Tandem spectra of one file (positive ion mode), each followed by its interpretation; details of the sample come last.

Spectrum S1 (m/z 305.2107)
(81.070,17%) (C6H9+);
(91.056,13%);
(95.086,21%) (C7H11+);
(107.086,12%) (C8H11+);
(109.101,19%) (C8H13+);
(121.065,10%) (C8H9O+);
(217.159,17%) (C15H21O+ (loss of C4H8O2));
(219.138,13%) (C14H19O2+ (loss of C5H10O));
(245.190,18%) (C17H25O+ (loss of C2H4O2));
(259.205,19%) (C18H27O+ (loss of CH2O2));
(287.200,46%) (C19H27O2+ (loss of H2O));
(288.203,13%);
(289.220,13%);
(305.210,100%) (C19H29O3+ (precursor))
-> Composition C19H29O3+; not identified further. (p = 1.00). Retention 5.3 min.

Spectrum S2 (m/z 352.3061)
(81.070,11%) (C6H9+);
(83.086,11%) (C6H11+);
(85.102,23%) (C6H13+);
(89.060,100%);
(95.016,16%);
(95.086,14%) (C7H11+);
(97.102,10%) (C7H13+);
(109.103,10%);
(133.086,43%);
(195.123,47%) (C8H19O5+);
(291.236,10%);
(331.303,11%);
(335.279,45%) (C18H39O5+ (loss of NH3));
(336.283,13%)
-> Likely formula C18H38O5 ([M+NH4]+, ion C18H42NO5+). Class: Organooxygen compounds. (p = 0.93). Retention 5.3 min.
Ranked candidates for C18H38O5 [M+NH4]+: 2-[2-[2-(2-decoxyethoxy)ethoxy]ethoxy]ethanol, CCCCCCCCCCOCCOCCOCCOCCO 0.43; 2-[2-[2-[2-(8-methylnonoxy)ethoxy]ethoxy]ethoxy]ethanol, CC(C)CCCCCCCOCCOCCOCCOCCO 0.06; other 0.51

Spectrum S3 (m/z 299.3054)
(81.070,5%) (C6H9+);
(83.086,6%) (C6H11+);
(95.086,6%) (C7H11+);
(97.102,4%) (C7H13+);
(109.101,5%) (C8H13+);
(111.117,2%);
(121.101,3%);
(133.101,2%);
(135.117,3%);
(282.279,100%) (C18H36NO+ (loss of NH3));
(283.169,3%);
(283.205,3%);
(283.282,24%);
(299.305,8%) (C18H39N2O+ (precursor))
-> Likely formula C18H38N2O ([M+H]+, ion C18H39N2O+). Class: Fatty Acyls. (p = 0.72). Retention 5.2 min.

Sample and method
Mass spectrometer: Q Exactive
Preparation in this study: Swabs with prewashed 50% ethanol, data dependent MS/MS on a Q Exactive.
Run type: pooled QC
Project: MS Group 4 Person 4.1 through 4.4
